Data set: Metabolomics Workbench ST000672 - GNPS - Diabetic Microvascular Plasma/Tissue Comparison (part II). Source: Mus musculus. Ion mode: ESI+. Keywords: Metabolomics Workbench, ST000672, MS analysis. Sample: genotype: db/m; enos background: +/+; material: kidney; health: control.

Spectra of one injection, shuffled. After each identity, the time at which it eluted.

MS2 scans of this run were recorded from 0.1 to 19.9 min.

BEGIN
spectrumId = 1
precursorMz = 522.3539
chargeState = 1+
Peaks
86.099 ... 1
104.108 ... 5 (C5H14NO+)
125.000 ... 1 (C2H6O4P+)
184.074 ... 24
258.112 ... 1
339.292 ... 1
445.273 ... 1
504.346 ... 10 (C26H51NO6P+ (loss of H2O))
522.355 ... 100 (precursor)
END
Fragments are those of a lysophosphatidylcholine. Mass fits LPC 18:1, C26H52NO7P, as [M+H]+. RT 110 s.

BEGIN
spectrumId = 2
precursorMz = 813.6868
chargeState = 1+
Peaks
184.073 ... 26
185.074 ... 3
313.273 ... 5 (C19H37O3+)
314.278 ... 4
385.274 ... 5
386.277 ... 9
623.495 ... 3
624.500 ... 22 (C36H69N2O4P+•)
628.531 ... 7
628.551 ... 2
630.506 ... 3
672.564 ... 6
754.504 ... 2
760.458 ... 2
760.502 ... 8
777.522 ... 2
778.502 ... 6
778.574 ... 2
795.518 ... 2
795.570 ... 10
796.510 ... 12
813.675 ... 100
END
Lipid: SM 42:2;O2 (C47H93N2O6P, [M+H]+). RT 297 s.

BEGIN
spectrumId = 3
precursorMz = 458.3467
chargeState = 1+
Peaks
89.060 ... 4
121.064 ... 6 (C8H9O+)
133.087 ... 6
165.091 ... 10 (C10H13O2+)
209.120 ... 4
247.210 ... 8
291.232 ... 9
297.297 ... 2
315.179 ... 45 (C16H27O6+)
361.340 ... 2
400.350 ... 4
441.321 ... 89 (C25H45O6+ (loss of NH3))
458.347 ... 100 (precursor)
END
C25H48NO6+; most likely C25H44O6 as [M+NH4]+. No structure assigned. (p = 0.99). RT 89 s.
Possible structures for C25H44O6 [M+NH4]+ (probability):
CCCCCCC(C)(C)c1ccc(OCCOCCOCCOCCOCCO)cc1 0.50
CCCCCCCCCc1ccc(OCCOCCOCCOCCOCCO)cc1 0.06
CCC(C)CCC(CC)c1ccc(OCCOCCOCCOCCOCCO)cc1 0.04
CCCCCC(C)(CC)c1ccc(OCCOCCOCCOCCOCCO)cc1 0.04
other 0.36

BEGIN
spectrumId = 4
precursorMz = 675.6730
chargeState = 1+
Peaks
303.305 ... 7 (C22H39+)
321.316 ... 13 (C22H41O+)
338.342 ... 100 (C22H44NO+)
675.675 ... 30 (precursor)
END
Composition C44H87N2O2+; not identified further. Likely class: Fatty Acyls. (p = 0.98). RT 268 s.

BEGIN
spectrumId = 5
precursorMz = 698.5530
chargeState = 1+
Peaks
250.256 ... 4
262.253 ... 48 (C18H32N+)
280.266 ... 4 (C18H34NO+)
360.323 ... 3
361.326 ... 3
488.479 ... 4
500.483 ... 12 (C34H62NO+)
502.502 ... 3
518.493 ... 52 (C34H64NO2+)
536.503 ... 6 (C34H66NO3+)
557.467 ... 2
680.546 ... 100 (C40H74NO7+ (loss of H2O))
698.554 ... 53 (precursor)
END
C40H76NO8+; most likely C40H75NO8 as [M+H]+. No structure assigned. Likely class: Sphingolipids. (p = 0.99). RT 260 s.

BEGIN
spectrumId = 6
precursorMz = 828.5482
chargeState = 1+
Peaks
184.073 ... 2
550.488 ... 1
551.495 ... 2
625.507 ... 1
643.530 ... 2
645.483 ... 18
687.491 ... 1
769.473 ... 27 (C43H71NaO8P+ (loss of C3H9N))
794.566 ... 1
810.542 ... 3 (C46H78NNaO7P+ (loss of H2O))
828.546 ... 100 (precursor)
END
C46H80NNaO8P+; most likely C46H80NO8P as [M+Na]+. No structure assigned. (p = 0.90). RT 294 s.

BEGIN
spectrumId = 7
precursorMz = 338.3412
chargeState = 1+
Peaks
55.057 ... 4
57.073 ... 4
69.072 ... 6
71.087 ... 2 (C5H11+)
81.072 ... 3
83.087 ... 5
93.071 ... 2
95.087 ... 4 (C7H11+)
97.102 ... 5 (C7H13+)
109.102 ... 3 (C8H13+)
111.118 ... 3 (C8H15+)
114.092 ... 2 (C6H12NO+)
121.101 ... 4 (C9H13+)
123.117 ... 2 (C9H15+)
135.116 ... 6 (C10H15+)
149.132 ... 5 (C11H17+)
163.148 ... 3 (C12H19+)
268.264 ... 2 (C17H34NO+ (loss of C5H10))
282.278 ... 2 (C18H36NO+ (loss of C4H8))
303.305 ... 19 (C22H39+ (loss of H2O + NH3))
321.315 ... 31 (C22H41O+ (loss of NH3))
338.342 ... 100 (precursor)
END
Composition C22H44NO+; not identified further. (p = 1.00). RT 267 s.

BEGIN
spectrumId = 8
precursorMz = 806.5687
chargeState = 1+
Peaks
184.072 ... 16
623.437 ... 2
623.496 ... 1
678.449 ... 1 (C38H65NO7P+)
688.421 ... 1
735.455 ... 1
747.383 ... 1
747.402 ... 1
747.474 ... 1
748.441 ... 1
770.497 ... 1
770.533 ... 1
771.463 ... 1
788.450 ... 2
788.510 ... 1
788.542 ... 1
789.541 ... 1 (C46H78O8P+ (loss of NH3))
806.562 ... 100 (precursor)
END
Level 3: PC 38:6 | C46H80NO8P | [M+H]+. RT 165 s.

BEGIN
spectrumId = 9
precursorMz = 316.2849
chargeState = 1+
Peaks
69.071 ... 2
81.070 ... 3
95.086 ... 3
97.103 ... 3
109.104 ... 2
133.102 ... 2
161.130 ... 2
179.142 ... 2
235.244 ... 2
245.223 ... 9
253.260 ... 3
263.240 ... 10
281.247 ... 100 (C18H33O2+ (loss of H2O + NH3))
299.260 ... 37 (C18H35O3+ (loss of NH3))
316.284 ... 10 (precursor)
END
C18H38NO3+; most likely C18H34O3 as [M+NH4]+. No structure assigned. (p = 0.98). RT 59 s.
Possible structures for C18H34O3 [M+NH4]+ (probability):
10-Oxooctadecanoic acid, CCCCCCCCC(=O)CCCCCCCCC(=O)O 0.19
FA 18:1+1O, CCCCCCCCC1OC1CCCCCCCC(=O)O 0.13
9-Oxooctadecanoic acid, CCCCCCCCCC(=O)CCCCCCCC(=O)O 0.10
8-oxo-octadecanoic acid, CCCCCCCCCCC(=O)CCCCCCC(=O)O 0.03
12-Oxooctadecanoic acid, CCCCCCC(=O)CCCCCCCCCCC(=O)O 0.03
other 0.52

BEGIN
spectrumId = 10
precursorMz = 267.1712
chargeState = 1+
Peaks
80.975 ... 10
98.985 ... 100 (H4O4P+)
155.047 ... 26 (C4H12O4P+)
184.185 ... 6
211.108 ... 21 (C8H20O4P+ (piece *OP(=O)(OCCCC)OCCCC))
225.087 ... 2
249.196 ... 2
267.173 ... 53 (precursor)
END
Best structure, with high confidence: Tributyl phosphate, CCCCOP(=O)(OCCCC)OCCCC (C12H27O4P, [M+H]+). (p = 0.92). RT 66 s.
Possible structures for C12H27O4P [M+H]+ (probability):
Tributyl phosphate, CCCCOP(=O)(OCCCC)OCCCC 0.92
other 0.08

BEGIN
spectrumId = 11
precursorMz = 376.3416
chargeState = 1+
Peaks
57.075 ... 3
71.087 ... 3
81.073 ... 2
85.102 ... 2
95.086 ... 3
249.257 ... 3
267.268 ... 17 (C18H35O+)
285.276 ... 5
340.222 ... 4
341.305 ... 100 (C21H41O3+ (loss of H2O + NH3))
359.316 ... 59 (C21H43O4+ (loss of NH3))
376.342 ... 15 (precursor)
END
C21H46NO4+; most likely C21H42O4 as [M+NH4]+. No structure assigned. (p = 1.00). RT 220 s.

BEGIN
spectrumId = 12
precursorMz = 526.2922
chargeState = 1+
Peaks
354.279 ... 3
385.274 ... 95 (C25H37O3+)
508.282 ... 14 (C27H43NO6P+ (loss of H2O))
526.292 ... 100 (precursor)
END
Fragments are those of a lysophosphatidylethanolamine. Mass fits LPE 22:6, C27H44NO7P, as [M+H]+. RT 77 s.

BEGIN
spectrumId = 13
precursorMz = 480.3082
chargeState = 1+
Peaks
265.253 ... 2
308.295 ... 5 (C20H38NO+)
339.289 ... 70 (C21H39O3+)
419.255 ... 4 (C21H40O6P+ (loss of C2H7NO))
462.299 ... 17 (C23H45NO6P+ (loss of H2O))
480.308 ... 100 (precursor)
END
Fragments are those of a lysophosphatidylethanolamine. Mass fits LPE 18:1, C23H46NO7P, as [M+H]+. RT 105 s.

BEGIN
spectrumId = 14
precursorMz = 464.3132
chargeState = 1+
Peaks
84.082 ... 1
124.998 ... 1
155.014 ... 1
173.017 ... 1
184.072 ... 1
198.053 ... 1
292.298 ... 20 (C20H38N+)
310.311 ... 10 (C20H40NO+)
363.195 ... 1 (C17H32O6P+)
390.273 ... 4
404.245 ... 1
446.303 ... 13 (C23H45NO5P+ (loss of H2O))
446.348 ... 1
447.342 ... 2
464.315 ... 100 (precursor)
END
[M+H]+ of LPE O-18:2, C23H46NO6P. (p = 0.95). RT 133 s.

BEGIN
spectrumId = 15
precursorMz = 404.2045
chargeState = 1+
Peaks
69.035 ... 3
93.071 ... 3
105.070 ... 26 (C8H9+)
121.066 ... 19 (C8H9O+)
129.055 ... 3
147.066 ... 4
267.121 ... 10 (C14H19O5+)
369.174 ... 4
369.233 ... 2
387.180 ... 100 (C22H27O6+ (loss of NH3))
387.237 ... 3
404.207 ... 30 (precursor)
END
C22H30NO6+; most likely C22H26O6 as [M+NH4]+. No structure assigned. (p = 0.98). RT 31 s.
Possible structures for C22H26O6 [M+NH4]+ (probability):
Cc1ccc(C2OC3COC(c4ccc(C)cc4)OC3C(C(O)CO)O2)cc1 0.47
Cc1cccc(C2OC3COC(c4cccc(C)c4)OC3C(C(O)CO)O2)c1 0.06
Cc1ccccc1C1OC2COC(c3ccccc3C)OC2C(C(O)CO)O1 0.05
Cc1ccc(C2OCC(C3OC(c4ccc(C)cc4)OC3C(O)CO)O2)cc1 0.04
other 0.38

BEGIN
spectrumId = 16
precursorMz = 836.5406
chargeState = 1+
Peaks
184.073 ... 4
337.274 ... 92 (C21H37O3+)
385.274 ... 50
647.500 ... 3
653.473 ... 3
748.452 ... 3
777.465 ... 5
783.491 ... 11 (C46H72O8P+ (loss of 2 H2O + NH3))
801.505 ... 25 (C46H74O9P+ (loss of H2O + NH3))
819.514 ... 31 (C46H76O10P+ (loss of NH3))
836.541 ... 100 (precursor)
END
C46H79NO10P+; most likely C46H75O10P as [M+NH4]+. No structure assigned. Likely class: Glycerophospholipids. (p = 0.96). RT 274 s.

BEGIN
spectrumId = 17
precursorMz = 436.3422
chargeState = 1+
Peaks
57.073 ... 2
71.089 ... 2
86.102 ... 2
88.114 ... 2
113.134 ... 2
149.024 ... 54 (C8H5O3+)
167.034 ... 8 (C8H7O4+)
184.075 ... 6
261.146 ... 6
279.161 ... 7 (C16H23O4+)
337.182 ... 1
353.206 ... 2
353.227 ... 4
391.283 ... 56 (C24H39O4+ (loss of C2H7N))
401.303 ... 1
401.337 ... 2
418.335 ... 1
419.235 ... 2
419.310 ... 7
436.341 ... 100 (precursor)
END
C26H46NO4+; most likely C26H42O4 as [M+NH4]+. No structure assigned. (p = 0.93). RT 198 s.

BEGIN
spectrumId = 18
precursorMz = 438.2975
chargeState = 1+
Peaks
155.013 ... 1
266.285 ... 35 (C18H36N+)
284.296 ... 17 (C18H38NO+)
364.262 ... 4 (C18H39NO4P+ (loss of C3H6O2))
395.258 ... 2
420.289 ... 18 (C21H43NO5P+ (loss of H2O))
421.350 ... 1
438.298 ... 100 (precursor)
END
C21H44NO6P, seen as [M+H]+: LPE O-16:1. RT 118 s.

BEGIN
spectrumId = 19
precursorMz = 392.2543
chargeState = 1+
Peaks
57.073 ... 4
207.112 ... 8 (C11H15N2O2+)
224.138 ... 7 (C11H18N3O2+)
290.186 ... 2 (C16H24N3O2+)
308.196 ... 48 (C16H26N3O3+ (loss of C5H8O))
318.183 ... 2
374.244 ... 41 (C21H32N3O3+ (loss of H2O))
392.254 ... 100 (precursor)
END
C21H34N3O4+; most likely C21H33N3O4 as [M+H]+. No structure assigned. (p = 0.98). RT 45 s.
Possible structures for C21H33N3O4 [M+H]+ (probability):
CC(C)(C)C(=O)Nc1cc(NC(=O)C(C)(C)C)c(O)c(NC(=O)C(C)(C)C)c1 (in silico) 0.04
CC(C)CC(=O)Nc1cc(NC(=O)CC(C)C)c(O)c(NC(=O)CC(C)C)c1 (in silico) 0.04
CCCCC(=O)Nc1cc(NC(=O)CCCC)c(O)c(NC(=O)CCCC)c1 (in silico) 0.03
other 0.89

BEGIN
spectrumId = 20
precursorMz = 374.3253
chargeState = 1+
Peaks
69.072 ... 3
81.071 ... 5
83.086 ... 2
88.114 ... 3
95.092 ... 3
97.109 ... 2
109.103 ... 4
111.119 ... 5
121.103 ... 9 (C9H13+)
135.118 ... 13
149.129 ... 4
151.147 ... 3
165.167 ... 3
177.167 ... 5
184.071 ... 2
247.242 ... 32 (C18H31+)
265.252 ... 71 (C18H33O+)
283.265 ... 10 (C18H35O2+ (loss of C3H9NO2))
293.291 ... 4
339.291 ... 100 (C21H39O3+ (loss of H2O + NH3))
357.303 ... 97
374.323 ... 50 (precursor)
END
[M+NH4]+ of MG 18:1, C21H40O4. (p = 0.90). RT 174 s.

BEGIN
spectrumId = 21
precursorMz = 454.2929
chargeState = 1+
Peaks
282.279 ... 4
313.273 ... 100 (C19H37O3+)
393.243 ... 3
436.281 ... 13 (C21H43NO6P+ (loss of H2O))
454.291 ... 66 (precursor)
END
lysophosphatidylethanolamine; LPE 16:0; C21H44NO7P; [M+H]+. RT 92 s.
